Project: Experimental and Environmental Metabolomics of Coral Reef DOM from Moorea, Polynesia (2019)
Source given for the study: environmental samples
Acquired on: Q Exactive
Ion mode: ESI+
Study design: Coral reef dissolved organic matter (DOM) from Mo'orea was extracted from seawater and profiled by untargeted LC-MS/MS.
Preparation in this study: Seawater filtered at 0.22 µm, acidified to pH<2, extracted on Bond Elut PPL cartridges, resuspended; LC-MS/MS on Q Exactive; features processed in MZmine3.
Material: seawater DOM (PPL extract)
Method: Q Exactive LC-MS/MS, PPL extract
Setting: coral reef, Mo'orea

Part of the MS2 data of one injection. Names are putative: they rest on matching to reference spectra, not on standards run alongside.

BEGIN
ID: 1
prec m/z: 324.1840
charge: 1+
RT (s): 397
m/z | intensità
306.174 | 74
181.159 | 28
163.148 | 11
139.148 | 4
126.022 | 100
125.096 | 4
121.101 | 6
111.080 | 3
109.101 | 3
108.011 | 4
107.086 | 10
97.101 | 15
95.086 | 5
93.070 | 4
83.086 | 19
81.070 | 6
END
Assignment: Likely formula C14H29NO5S ([M+H]+, ion C14H30NO5S+). Class: Fatty Acyls. Estimated probability 0.98.
Fragment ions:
- 81.070 = C6H9+
- 83.086 = C6H11+
- 93.070 = C7H9+
- 95.086 = C7H11+
- 97.101 = C7H13+
- 107.086 = C8H11+
- 121.101 = C9H13+
- 126.022 = C2H8NO3S+ (loss of C12H22O2)
- 163.148 = C12H19+ (loss of C2H11NO5S)
- 181.159 = C12H21O+ (loss of C2H9NO4S)
- 306.174 = C14H28NO4S+ (loss of H2O)

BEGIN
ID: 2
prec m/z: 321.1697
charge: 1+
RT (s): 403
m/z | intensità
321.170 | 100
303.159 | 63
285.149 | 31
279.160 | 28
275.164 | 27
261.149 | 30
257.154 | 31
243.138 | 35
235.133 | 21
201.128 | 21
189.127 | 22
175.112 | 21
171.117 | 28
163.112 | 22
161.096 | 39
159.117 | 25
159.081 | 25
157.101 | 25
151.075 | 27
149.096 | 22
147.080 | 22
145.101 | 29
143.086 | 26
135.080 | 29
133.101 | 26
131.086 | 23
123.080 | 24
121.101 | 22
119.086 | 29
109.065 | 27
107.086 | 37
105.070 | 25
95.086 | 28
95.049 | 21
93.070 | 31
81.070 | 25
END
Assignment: Level 3: related to the [M+H-H2O]+ ion of artemisinin, CC1CCC2C(C)C(=O)OC3OC4(C)CCC1C32OO4, with +C3H4O (+56.0262 Da). (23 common, 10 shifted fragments) Ion formula C18H25O5+. The link is tentative.
Fragment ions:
- 81.070 = C6H9+
- 93.070 = C7H9+
- 95.049 = C6H7O+
- 95.086 = C7H11+
- 105.070 = C8H9+
- 107.086 = C8H11+
- 109.065 = C7H9O+
- 119.086 = C9H11+
- 121.101 = C9H13+
- 123.080 = C8H11O+ (loss of C10H14O4)
- 131.086 = C10H11+ (loss of C8H14O5)
- 133.101 = C10H13+ (loss of C8H12O5)
- 135.080 = C9H11O+ (loss of C9H14O4)
- 143.086 = C11H11+ (loss of C7H14O5)
- 145.101 = C11H13+ (loss of C7H12O5)
- 147.080 = C10H11O+ (loss of C8H14O4)
- 149.096 = C10H13O+ (loss of C8H12O4)
- 151.075 = C9H11O2+ (loss of C9H14O3)
- 159.081 = C11H11O+ (loss of C7H14O4)
- 159.117 = C12H15+ (loss of C6H10O5)
- 161.096 = C11H13O+ (loss of C7H12O4)
- 163.112 = C11H15O+ (loss of C7H10O4)
- 175.112 = C12H15O+ (loss of C6H10O4)
- 189.127 = C13H17O+ (loss of C5H8O4)
- 201.128 = C14H17O+ (loss of C4H8O4)
- 235.133 = C14H19O3+ (loss of C4H6O2)
- 243.138 = C16H19O2+ (loss of C2H6O3)
- 257.154 = C17H21O2+ (loss of CH2O2 + H2O)
- 261.149 = C16H21O3+ (loss of C2H4O2)
- 275.164 = C17H23O3+ (loss of CH2O2)
- 285.149 = C18H21O3+ (loss of 2 H2O)
- 303.159 = C18H23O4+ (loss of H2O)
- 321.170 = C18H25O5+ precursor

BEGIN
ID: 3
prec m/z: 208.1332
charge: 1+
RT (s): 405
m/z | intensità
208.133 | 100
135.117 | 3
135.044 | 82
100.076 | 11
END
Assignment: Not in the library, but it fragments like N-ethyl-4-methoxybenzamide (CCNC(=O)c1ccc(OC)cc1) offset by +28.0313 = +C2H4. 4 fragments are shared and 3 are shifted. Ion C12H18NO2+, neutral C12H17NO2. The formula is firmer than the structure.
Fragment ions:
- 100.076 = C5H10NO+ (loss of C7H8O)
- 135.044 = C8H7O2+ (loss of C4H11N)
- 208.133 = C12H18NO2+ precursor

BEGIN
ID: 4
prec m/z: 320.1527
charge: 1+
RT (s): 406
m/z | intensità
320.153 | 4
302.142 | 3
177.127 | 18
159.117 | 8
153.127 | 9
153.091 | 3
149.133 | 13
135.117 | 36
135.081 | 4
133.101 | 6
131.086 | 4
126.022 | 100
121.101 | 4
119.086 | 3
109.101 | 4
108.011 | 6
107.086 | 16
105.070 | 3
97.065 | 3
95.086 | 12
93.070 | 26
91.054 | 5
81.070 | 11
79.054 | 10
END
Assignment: Composition C14H26NO5S+; not identified further. Estimated probability 0.98.
Fragment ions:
- 79.054 = C6H7+
- 81.070 = C6H9+
- 91.054 = C7H7+
- 93.070 = C7H9+
- 95.086 = C7H11+
- 107.086 = C8H11+
- 108.011 = C2H6NO2S+
- 109.101 = C8H13+
- 126.022 = C2H8NO3S+ (loss of C12H18O2)
- 133.101 = C10H13+ (loss of C4H13NO5S)
- 135.081 = C9H11O+ (loss of C5H15NO4S)
- 135.117 = C10H15+ (loss of C4H11NO5S)
- 149.133 = C11H17+ (loss of C3H9NO5S)
- 153.127 = C10H17O+ (loss of C4H9NO4S)
- 159.117 = C12H15+ (loss of C2H11NO5S)
- 177.127 = C12H17O+ (loss of C2H9NO4S)
- 320.153 = C14H26NO5S+ precursor

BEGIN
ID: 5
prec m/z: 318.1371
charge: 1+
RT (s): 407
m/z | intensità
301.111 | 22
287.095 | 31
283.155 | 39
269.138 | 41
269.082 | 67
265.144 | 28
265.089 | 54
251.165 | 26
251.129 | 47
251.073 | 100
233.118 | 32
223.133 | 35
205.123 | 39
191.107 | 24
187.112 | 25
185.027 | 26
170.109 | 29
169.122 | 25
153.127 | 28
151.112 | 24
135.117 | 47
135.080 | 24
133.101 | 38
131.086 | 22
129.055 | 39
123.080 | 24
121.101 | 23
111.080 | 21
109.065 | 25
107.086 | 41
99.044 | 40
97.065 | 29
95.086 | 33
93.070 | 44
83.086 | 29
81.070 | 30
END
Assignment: Likely formula C14H20O5S ([M+NH4]+, ion C14H24NO5S+). Estimated probability 0.95.
Fragment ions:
- 81.070 = C6H9+
- 83.086 = C6H11+
- 93.070 = C7H9+
- 95.086 = C7H11+
- 97.065 = C6H9O+
- 99.044 = C5H7O2+
- 107.086 = C8H11+
- 109.065 = C7H9O+
- 111.080 = C7H11O+
- 121.101 = C9H13+ (loss of C5H11NO5S)
- 123.080 = C8H11O+ (loss of C6H13NO4S)
- 129.055 = C6H9O3+ (loss of C8H15NO2S)
- 131.086 = C10H11+ (loss of C4H13NO5S)
- 133.101 = C10H13+ (loss of C4H11NO5S)
- 135.080 = C9H11O+ (loss of C5H13NO4S)
- 135.117 = C10H15+ (loss of C4H9NO5S)
- 151.112 = C10H15O+ (loss of C4H9NO4S)
- 153.127 = C10H17O+ (loss of C4H7NO4S)
- 169.122 = C10H17O2+ (loss of C4H7NO3S)
- 170.109 = C13H14+•
- 185.027 = C8H9O3S+ (loss of C6H15NO2)
- 187.112 = C13H15O+ (loss of CH9NO4S)
- 191.107 = C12H15O2+ (loss of C2H9NO3S)
- 205.123 = C13H17O2+ (loss of CH7NO3S)
- 223.133 = C13H19O3+ (loss of CH5NO2S)
- 233.118 = C14H17O3+ (loss of H7NO2S)
- 251.073 = C13H15O3S+ (loss of CH9NO2)
- 265.089 = C14H17O3S+ (loss of 2 H2O + NH3)
- 269.138 = C14H21O5+ (loss of H3NS)
- 287.095 = C13H19O5S+ (loss of CH5N)
- 301.111 = C14H21O5S+ (loss of NH3)

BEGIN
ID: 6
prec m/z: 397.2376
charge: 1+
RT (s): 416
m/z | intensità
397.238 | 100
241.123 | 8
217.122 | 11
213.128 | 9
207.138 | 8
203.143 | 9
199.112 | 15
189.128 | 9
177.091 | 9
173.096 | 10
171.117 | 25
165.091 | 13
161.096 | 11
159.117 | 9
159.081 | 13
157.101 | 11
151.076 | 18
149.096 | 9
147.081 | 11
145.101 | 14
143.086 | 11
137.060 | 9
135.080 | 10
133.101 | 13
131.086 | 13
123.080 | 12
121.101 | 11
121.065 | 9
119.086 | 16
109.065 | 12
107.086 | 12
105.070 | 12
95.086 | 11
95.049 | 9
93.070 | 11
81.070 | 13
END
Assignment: Composition C25H33O4+; not identified further. Class: Prenol lipids. Estimated probability 1.00.
Fragment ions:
- 81.070 = C6H9+
- 93.070 = C7H9+
- 95.049 = C6H7O+
- 95.086 = C7H11+
- 105.070 = C8H9+
- 107.086 = C8H11+
- 109.065 = C7H9O+
- 119.086 = C9H11+
- 121.065 = C8H9O+
- 121.101 = C9H13+
- 123.080 = C8H11O+
- 131.086 = C10H11+
- 133.101 = C10H13+
- 135.080 = C9H11O+
- 137.060 = C8H9O2+
- 143.086 = C11H11+
- 145.101 = C11H13+
- 147.081 = C10H11O+
- 149.096 = C10H13O+
- 151.076 = C9H11O2+
- 157.101 = C12H13+
- 159.081 = C11H11O+
- 159.117 = C12H15+
- 161.096 = C11H13O+
- 165.091 = C10H13O2+
- 171.117 = C13H15+
- 173.096 = C12H13O+
- 177.091 = C11H13O2+
- 189.128 = C13H17O+
- 199.112 = C14H15O+ (loss of C11H18O3)
- 203.143 = C14H19O+ (loss of C11H14O3)
- 207.138 = C13H19O2+ (loss of C12H14O2)
- 213.128 = C15H17O+ (loss of C10H16O3)
- 217.122 = C14H17O2+ (loss of C11H16O2)
- 241.123 = C16H17O2+ (loss of C9H16O2)
- 397.238 = C25H33O4+ precursor

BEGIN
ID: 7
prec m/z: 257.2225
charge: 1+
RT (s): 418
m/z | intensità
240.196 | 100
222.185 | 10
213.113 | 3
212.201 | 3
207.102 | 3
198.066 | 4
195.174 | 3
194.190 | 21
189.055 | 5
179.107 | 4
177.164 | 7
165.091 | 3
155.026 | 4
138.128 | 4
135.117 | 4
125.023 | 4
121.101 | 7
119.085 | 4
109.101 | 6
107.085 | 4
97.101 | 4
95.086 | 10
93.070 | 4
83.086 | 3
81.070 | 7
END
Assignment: Likely formula C14H28N2O2 ([M+H]+, ion C14H29N2O2+). Class: Fatty Acyls. Estimated probability 0.78.
Fragment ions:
- 81.070 = C6H9+ (loss of C8H20N2O2)
- 95.086 = C7H11+ (loss of C7H18N2O2)
- 107.085 = C8H11+ (loss of C6H18N2O2)
- 109.101 = C8H13+ (loss of C6H16N2O2)
- 121.101 = C9H13+ (loss of C5H16N2O2)
- 177.164 = C13H21+ (loss of CH8N2O2)
- 194.190 = C13H24N+ (loss of CH5NO2)
- 222.185 = C14H24NO+ (loss of H2O + NH3)
- 240.196 = C14H26NO2+ (loss of NH3)
Chance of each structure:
- 0.44 tetradecanediamide, NC(=O)CCCCCCCCCCCCC(N)=O as [M+H]+
- 0.07 13-cyanotridecanoic acid, N#CCCCCCCCCCCCCC(=O)O as [M+NH4]+
- 0.49 other

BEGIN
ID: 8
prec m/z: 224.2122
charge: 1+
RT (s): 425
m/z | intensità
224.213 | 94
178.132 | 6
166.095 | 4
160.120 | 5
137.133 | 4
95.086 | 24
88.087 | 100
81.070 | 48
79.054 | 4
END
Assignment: Likely formula C13H25N3 ([M+H]+, ion C13H26N3+). Estimated probability 0.90.
Fragment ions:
- 79.054 = C6H7+ (loss of C7H19N3)
- 81.070 = C6H9+ (loss of C7H17N3)
- 88.087 = C3H10N3+ (loss of C10H16)
- 95.086 = C7H11+ (loss of C6H15N3)
- 224.213 = C13H26N3+ precursor

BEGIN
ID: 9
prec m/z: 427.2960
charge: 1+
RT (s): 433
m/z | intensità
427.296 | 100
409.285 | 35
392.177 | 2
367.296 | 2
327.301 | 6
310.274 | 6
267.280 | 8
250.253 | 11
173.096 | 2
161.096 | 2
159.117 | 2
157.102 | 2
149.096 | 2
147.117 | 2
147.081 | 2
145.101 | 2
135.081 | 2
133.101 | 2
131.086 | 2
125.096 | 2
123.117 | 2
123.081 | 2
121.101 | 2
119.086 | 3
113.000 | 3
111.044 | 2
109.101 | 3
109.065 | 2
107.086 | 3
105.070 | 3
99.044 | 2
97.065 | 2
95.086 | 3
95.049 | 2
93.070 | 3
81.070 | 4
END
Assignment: Tentative composition C26H39N2O3+. Estimated probability 0.81.
Fragment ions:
- 81.070 = C6H9+
- 93.070 = C7H9+
- 95.049 = C6H7O+
- 95.086 = C7H11+
- 97.065 = C6H9O+
- 99.044 = C5H7O2+
- 105.070 = C8H9+
- 107.086 = C8H11+
- 109.065 = C7H9O+
- 109.101 = C8H13+
- 111.044 = C6H7O2+
- 119.086 = C9H11+
- 121.101 = C9H13+
- 123.081 = C8H11O+
- 123.117 = C9H15+
- 125.096 = C8H13O+
- 131.086 = C10H11+
- 133.101 = C10H13+
- 135.081 = C9H11O+
- 145.101 = C11H13+
- 147.081 = C10H11O+
- 147.117 = C11H15+
- 149.096 = C10H13O+
- 157.102 = C12H13+
- 159.117 = C12H15+
- 161.096 = C11H13O+
- 173.096 = C12H13O+
- 250.253 = C17H32N+ (loss of C9H7NO3)
- 409.285 = C26H37N2O2+ (loss of H2O)
- 427.296 = C26H39N2O3+ precursor
Chance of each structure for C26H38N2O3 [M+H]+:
- 0.13 CC(=O)c1ccn(CC(=O)C2CCC3C4CCC5CC(C)(O)CCC5C4CCC23C)n1
- 0.10 Cc1cnn(CC(=O)C2CCC3C4CCC5CC(C)(O)CCC5(C)C4C(=O)CC23C)c1
- 0.07 CC1C2C1C1C3CCC4CC(C)(O)CCC4C3CCC1(C)C2C(=O)Cn1cc(O)cn1
- 0.05 CC(=O)c1cnn(CC(=O)C2CCC3C4CCC5CC(C)(O)CCC5C4CCC23C)c1
- 0.65 other

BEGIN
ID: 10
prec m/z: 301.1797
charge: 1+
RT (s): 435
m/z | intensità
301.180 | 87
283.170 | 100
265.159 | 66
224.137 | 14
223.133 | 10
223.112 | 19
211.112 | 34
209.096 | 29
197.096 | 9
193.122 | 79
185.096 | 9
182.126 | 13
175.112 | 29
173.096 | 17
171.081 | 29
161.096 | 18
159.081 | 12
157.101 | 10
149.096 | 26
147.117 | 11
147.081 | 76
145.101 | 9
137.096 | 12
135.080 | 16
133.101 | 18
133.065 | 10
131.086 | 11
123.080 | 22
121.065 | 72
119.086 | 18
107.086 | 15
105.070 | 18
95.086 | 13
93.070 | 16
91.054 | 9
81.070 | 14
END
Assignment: Composition C19H25O3+; not identified further. Estimated probability 1.00.
Fragment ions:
- 81.070 = C6H9+
- 91.054 = C7H7+
- 93.070 = C7H9+
- 95.086 = C7H11+
- 105.070 = C8H9+ (loss of C11H16O3)
- 107.086 = C8H11+ (loss of C11H14O3)
- 119.086 = C9H11+ (loss of C10H14O3)
- 121.065 = C8H9O+ (loss of C11H16O2)
- 123.080 = C8H11O+ (loss of C11H14O2)
- 131.086 = C10H11+ (loss of C9H14O3)
- 133.065 = C9H9O+ (loss of C10H16O2)
- 133.101 = C10H13+ (loss of C9H12O3)
- 135.080 = C9H11O+ (loss of C10H14O2)
- 137.096 = C9H13O+ (loss of C10H12O2)
- 145.101 = C11H13+ (loss of C8H12O3)
- 147.081 = C10H11O+ (loss of C9H14O2)
- 147.117 = C11H15+ (loss of C8H10O3)
- 149.096 = C10H13O+ (loss of C9H12O2)
- 157.101 = C12H13+ (loss of C7H12O3)
- 159.081 = C11H11O+ (loss of C8H14O2)
- 161.096 = C11H13O+ (loss of C8H12O2)
- 171.081 = C12H11O+ (loss of C7H14O2)
- 173.096 = C12H13O+ (loss of C7H12O2)
- 175.112 = C12H15O+ (loss of C7H10O2)
- 185.096 = C13H13O+ (loss of C6H12O2)
- 193.122 = C12H17O2+ (loss of C7H8O)
- 197.096 = C14H13O+ (loss of C5H12O2)
- 211.112 = C15H15O+ (loss of C4H10O2)
- 223.112 = C16H15O+ (loss of C3H10O2)
- 223.133 = C13H19O3+ (loss of C6H6)
- 265.159 = C19H21O+ (loss of 2 H2O)
- 283.170 = C19H23O2+ (loss of H2O)
- 301.180 = C19H25O3+ precursor

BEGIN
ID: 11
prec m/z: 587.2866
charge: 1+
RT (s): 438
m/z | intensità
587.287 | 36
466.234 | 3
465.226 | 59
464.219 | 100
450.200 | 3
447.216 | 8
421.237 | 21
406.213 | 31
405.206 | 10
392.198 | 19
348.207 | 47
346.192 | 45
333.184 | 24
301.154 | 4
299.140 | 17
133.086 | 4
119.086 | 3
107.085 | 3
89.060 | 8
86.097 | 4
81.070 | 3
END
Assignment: Likely formula C33H38N4O6 ([M+H]+, ion C33H39N4O6+). Class: Tetrapyrroles and derivatives. Estimated probability 0.98.
Fragment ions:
- 299.140 = C17H19N2O3+
- 301.154 = C17H21N2O3+
- 333.184 = C21H23N3O+•
- 346.192 = C22H24N3O+
- 348.207 = C22H26N3O+
- 392.198 = C23H26N3O3+ (loss of C10H13NO3)
- 405.206 = C26H29O4+ (loss of C7H10N4O2)
- 406.213 = C24H28N3O3+ (loss of C9H11NO3)
- 421.237 = C27H33O4+ (loss of C6H6N4O2)
- 447.216 = C28H31O5+ (loss of C5H8N4O)
- 464.219 = C26H30N3O5+ (loss of C7H9NO)
- 587.287 = C33H39N4O6+ precursor
Chance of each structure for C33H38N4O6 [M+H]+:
- 0.46 C=CC1=C(C)C(Cc2[nH]c(C=c3[nH]c(=CC4=NC(=O)C(C)C4=CC)c(C)c3CCC(=O)O)c(CCC(=O)O)c2C)NC1=O
- 0.54 other

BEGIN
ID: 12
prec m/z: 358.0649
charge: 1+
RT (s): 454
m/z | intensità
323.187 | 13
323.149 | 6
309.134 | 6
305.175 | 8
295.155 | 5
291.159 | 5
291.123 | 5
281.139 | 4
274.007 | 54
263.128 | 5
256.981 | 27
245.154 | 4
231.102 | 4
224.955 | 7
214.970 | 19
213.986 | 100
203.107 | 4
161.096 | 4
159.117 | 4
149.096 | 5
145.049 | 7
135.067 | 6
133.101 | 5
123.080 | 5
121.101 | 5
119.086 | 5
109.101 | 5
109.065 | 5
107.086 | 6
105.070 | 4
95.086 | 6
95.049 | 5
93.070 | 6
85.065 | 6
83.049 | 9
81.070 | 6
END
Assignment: Likely formula C15H20BrNO4 ([M+H]+, ion C15H21BrNO4+). Class: Carboxylic acids and derivatives. Estimated probability 0.98.
Fragment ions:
- 81.070 = C6H9+
- 83.049 = C5H7O+
- 85.065 = C5H9O+
- 93.070 = C7H9+
- 95.049 = C6H7O+
- 95.086 = C7H11+
- 105.070 = C8H9+
- 107.086 = C8H11+
- 109.065 = C7H9O+
- 109.101 = C8H13+
- 119.086 = C9H11+
- 121.101 = C9H13+
- 123.080 = C8H11O+
- 133.101 = C10H13+
- 145.049 = C6H9O4+
- 149.096 = C10H13O+
- 159.117 = C12H15+ (loss of C3H6BrNO4)
- 161.096 = C11H13O+ (loss of C4H8BrNO3)
- 203.107 = C13H15O2+ (loss of C2H6BrNO2)
- 213.986 = C8H9BrNO+ (loss of C7H12O3)
- 214.970 = C8H8BrO2+ (loss of C7H13NO2)
- 224.955 = C9H6BrO2+ (loss of C6H15NO2)
- 231.102 = C14H15O3+ (loss of CH6BrNO)
- 256.981 = C10H10BrO3+ (loss of C5H11NO)
- 263.128 = C15H19O4+ (loss of H2BrN)
- 274.007 = C10H13BrNO3+ (loss of C5H8O)
Chance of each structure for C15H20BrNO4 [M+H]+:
- 0.12 CCCCC(=O)NC(Cc1ccc(O)c(Br)c1)C(=O)OC (in silico)
- 0.03 COC(=O)C(Cc1ccc(O)c(Br)c1)NC(=O)CC(C)C (in silico)
- 0.85 other

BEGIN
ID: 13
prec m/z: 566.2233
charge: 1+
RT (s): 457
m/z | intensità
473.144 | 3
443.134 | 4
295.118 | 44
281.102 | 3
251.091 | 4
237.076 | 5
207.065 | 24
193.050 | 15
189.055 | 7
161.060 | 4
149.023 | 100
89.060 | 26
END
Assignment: Likely formula C27H32O12 ([M+NH4]+, ion C27H36NO12+). Class: Carboxylic acids and derivatives. Estimated probability 0.96.
Fragment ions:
- 89.060 = C4H9O2+
- 149.023 = C8H5O3+
- 161.060 = C10H9O2+
- 189.055 = C11H9O3+
- 193.050 = C10H9O4+
- 207.065 = C11H11O4+
- 237.076 = C12H13O5+
- 251.091 = C13H15O5+
- 295.118 = C15H19O6+

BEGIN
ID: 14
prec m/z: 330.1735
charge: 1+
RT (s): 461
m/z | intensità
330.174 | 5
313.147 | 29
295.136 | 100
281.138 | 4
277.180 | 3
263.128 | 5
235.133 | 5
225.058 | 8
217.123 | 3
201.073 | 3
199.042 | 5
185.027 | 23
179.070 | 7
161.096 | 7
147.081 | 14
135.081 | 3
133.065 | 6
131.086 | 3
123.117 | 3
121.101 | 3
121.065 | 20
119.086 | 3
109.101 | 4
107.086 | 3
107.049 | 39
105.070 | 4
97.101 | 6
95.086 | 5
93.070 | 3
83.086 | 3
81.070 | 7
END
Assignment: Composition C16H28NO4S+; not identified further. Estimated probability 1.00.
Fragment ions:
- 81.070 = C6H9+
- 95.086 = C7H11+
- 97.101 = C7H13+
- 105.070 = C8H9+
- 107.049 = C7H7O+
- 109.101 = C8H13+
- 121.065 = C8H9O+
- 133.065 = C9H9O+ (loss of C7H19NO3S)
- 147.081 = C10H11O+ (loss of C6H17NO3S)
- 161.096 = C11H13O+ (loss of C5H15NO3S)
- 179.070 = C10H11O3+ (loss of C6H17NOS)
- 185.027 = C8H9O3S+ (loss of C8H19NO)
- 199.042 = C9H11O3S+ (loss of C7H17NO)
- 235.133 = C14H19O3+ (loss of C2H9NOS)
- 295.136 = C16H23O3S+ (loss of H2O + NH3)
- 313.147 = C16H25O4S+ (loss of NH3)
- 330.174 = C16H28NO4S+ precursor

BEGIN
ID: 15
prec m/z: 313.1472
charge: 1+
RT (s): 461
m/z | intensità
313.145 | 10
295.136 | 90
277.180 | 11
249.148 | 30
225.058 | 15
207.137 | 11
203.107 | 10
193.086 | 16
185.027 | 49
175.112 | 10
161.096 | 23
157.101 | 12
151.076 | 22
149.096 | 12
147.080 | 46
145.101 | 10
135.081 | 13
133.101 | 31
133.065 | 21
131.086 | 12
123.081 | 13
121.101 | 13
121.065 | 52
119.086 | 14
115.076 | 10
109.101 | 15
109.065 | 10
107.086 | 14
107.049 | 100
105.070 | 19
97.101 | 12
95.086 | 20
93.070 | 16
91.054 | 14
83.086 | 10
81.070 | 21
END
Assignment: Composition C16H25O4S+; not identified further. Estimated probability 0.98.
Fragment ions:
- 81.070 = C6H9+
- 83.086 = C6H11+
- 91.054 = C7H7+
- 93.070 = C7H9+
- 95.086 = C7H11+
- 97.101 = C7H13+
- 105.070 = C8H9+
- 107.049 = C7H7O+
- 107.086 = C8H11+
- 109.065 = C7H9O+
- 109.101 = C8H13+
- 115.076 = C6H11O2+ (loss of C10H14O2S)
- 119.086 = C9H11+ (loss of C7H14O4S)
- 121.065 = C8H9O+ (loss of C8H16O3S)
- 121.101 = C9H13+ (loss of C7H12O4S)
- 123.081 = C8H11O+ (loss of C8H14O3S)
- 131.086 = C10H11+ (loss of C6H14O4S)
- 133.065 = C9H9O+ (loss of C7H16O3S)
- 133.101 = C10H13+ (loss of C6H12O4S)
- 135.081 = C9H11O+ (loss of C7H14O3S)
- 145.101 = C11H13+ (loss of C5H12O4S)
- 147.080 = C10H11O+ (loss of C6H14O3S)
- 149.096 = C10H13O+ (loss of C6H12O3S)
- 151.076 = C9H11O2+ (loss of C7H14O2S)
- 157.101 = C12H13+ (loss of C4H12O4S)
- 161.096 = C11H13O+ (loss of C5H12O3S)
- 175.112 = C12H15O+ (loss of C4H10O3S)
- 185.027 = C8H9O3S+ (loss of C8H16O)
- 193.086 = C11H13O3+ (loss of C5H12OS)
- 203.107 = C13H15O2+ (loss of C3H10O2S)
- 207.137 = C13H19O2+ (loss of C3H6O2S)
- 225.058 = C11H13O3S+ (loss of C5H12O)
- 249.148 = C15H21O3+ (loss of CH4OS)
- 295.136 = C16H23O3S+ (loss of H2O)
- 313.145 = C16H25O4S+ precursor

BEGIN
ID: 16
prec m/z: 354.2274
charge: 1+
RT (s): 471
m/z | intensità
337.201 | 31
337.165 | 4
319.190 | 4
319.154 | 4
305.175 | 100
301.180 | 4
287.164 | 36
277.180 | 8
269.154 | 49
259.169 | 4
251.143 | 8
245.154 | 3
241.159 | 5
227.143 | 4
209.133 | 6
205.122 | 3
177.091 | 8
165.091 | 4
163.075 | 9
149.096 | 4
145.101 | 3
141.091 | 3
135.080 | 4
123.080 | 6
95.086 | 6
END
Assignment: Likely formula C19H28O5 ([M+NH4]+, ion C19H32NO5+). Estimated probability 0.99.
Fragment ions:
- 95.086 = C7H11+
- 123.080 = C8H11O+
- 149.096 = C10H13O+
- 163.075 = C10H11O2+ (loss of C9H21NO3)
- 165.091 = C10H13O2+ (loss of C9H19NO3)
- 177.091 = C11H13O2+ (loss of C8H19NO3)
- 209.133 = C16H17+ (loss of C3H15NO5)
- 241.159 = C17H21O+ (loss of C2H11NO4)
- 251.143 = C18H19O+ (loss of CH13NO4)
- 269.154 = C18H21O2+ (loss of CH11NO3)
- 277.180 = C17H25O3+ (loss of C2H7NO2)
- 287.164 = C18H23O3+ (loss of CH9NO2)
- 301.180 = C19H25O3+ (loss of 2 H2O + NH3)
- 305.175 = C18H25O4+ (loss of CH7NO)
- 337.201 = C19H29O5+ (loss of NH3)

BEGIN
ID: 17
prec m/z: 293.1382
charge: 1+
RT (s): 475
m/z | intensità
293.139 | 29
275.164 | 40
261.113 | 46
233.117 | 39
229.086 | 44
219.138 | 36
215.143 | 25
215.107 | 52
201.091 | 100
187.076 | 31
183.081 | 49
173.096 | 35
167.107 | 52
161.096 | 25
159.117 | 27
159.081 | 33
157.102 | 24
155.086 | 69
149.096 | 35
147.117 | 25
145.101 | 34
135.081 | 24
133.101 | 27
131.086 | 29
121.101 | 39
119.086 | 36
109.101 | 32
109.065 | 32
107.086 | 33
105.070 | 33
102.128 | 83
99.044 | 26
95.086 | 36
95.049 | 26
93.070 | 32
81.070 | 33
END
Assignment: Composition C16H21O5+; not identified further. Estimated probability 1.00.
Fragment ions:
- 81.070 = C6H9+
- 93.070 = C7H9+
- 95.049 = C6H7O+ (loss of C10H14O4)
- 95.086 = C7H11+ (loss of C9H10O5)
- 99.044 = C5H7O2+ (loss of C11H14O3)
- 105.070 = C8H9+ (loss of C8H12O5)
- 107.086 = C8H11+ (loss of C8H10O5)
- 109.065 = C7H9O+ (loss of C9H12O4)
- 109.101 = C8H13+ (loss of C8H8O5)
- 119.086 = C9H11+ (loss of C7H10O5)
- 121.101 = C9H13+ (loss of C7H8O5)
- 131.086 = C10H11+ (loss of C6H10O5)
- 133.101 = C10H13+ (loss of C6H8O5)
- 135.081 = C9H11O+ (loss of C7H10O4)
- 145.101 = C11H13+ (loss of C5H8O5)
- 147.117 = C11H15+ (loss of C5H6O5)
- 149.096 = C10H13O+ (loss of C6H8O4)
- 155.086 = C12H11+ (loss of C4H10O5)
- 157.102 = C12H13+ (loss of C4H8O5)
- 159.081 = C11H11O+ (loss of C5H10O4)
- 159.117 = C12H15+ (loss of C4H6O5)
- 161.096 = C11H13O+ (loss of C5H8O4)
- 167.107 = C10H15O2+ (loss of C6H6O3)
- 173.096 = C12H13O+ (loss of C4H8O4)
- 183.081 = C13H11O+ (loss of C3H10O4)
- 187.076 = C12H11O2+ (loss of C4H10O3)
- 201.091 = C13H13O2+ (loss of C3H8O3)
- 215.107 = C14H15O2+ (loss of C2H6O3)
- 215.143 = C15H19O+ (loss of CH2O4)
- 219.138 = C14H19O2+ (loss of C2H2O3)
- 229.086 = C14H13O3+ (loss of C2H8O2)
- 233.117 = C14H17O3+ (loss of C2H4O2)
- 261.113 = C15H17O4+ (loss of CH4O)
- 293.139 = C16H21O5+ precursor

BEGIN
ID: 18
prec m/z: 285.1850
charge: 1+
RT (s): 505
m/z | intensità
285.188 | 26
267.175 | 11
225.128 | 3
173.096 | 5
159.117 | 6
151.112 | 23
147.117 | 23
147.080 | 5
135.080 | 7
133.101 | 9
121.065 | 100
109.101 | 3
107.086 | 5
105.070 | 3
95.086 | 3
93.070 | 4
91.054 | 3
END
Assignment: C19H24O2, seen as [M+H]+. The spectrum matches Androsta-1,4-Dien-3,17-Dione, CC12C=CC(=O)C=C1CCC1C2CCC2(C)C(=O)CCC12 (MSI level 2). Belongs to Lipids and lipid-like molecules > Steroids and steroid derivatives.
Fragment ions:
- 91.054 = C7H7+ (loss of C12H18O2)
- 93.070 = C7H9+ (loss of C12H16O2)
- 95.086 = C7H11+ (loss of C12H14O2)
- 105.070 = C8H9+ (loss of C11H16O2)
- 107.086 = C8H11+ (loss of C11H14O2)
- 109.101 = C8H13+ (loss of C11H12O2)
- 121.065 = C8H9O+ (loss of C11H16O)
- 133.101 = C10H13+ (loss of C9H12O2)
- 135.080 = C9H11O+ (loss of C10H14O)
- 147.080 = C10H11O+ (loss of C9H14O)
- 147.117 = C11H15+ (loss of C8H10O2)
- 151.112 = C10H15O+ (loss of C9H10O)
- 159.117 = C12H15+ (loss of C7H10O2)
- 173.096 = C12H13O+ (loss of C7H12O)
- 267.175 = C19H23O+ (loss of H2O)
- 285.188 = C19H25O2+ precursor
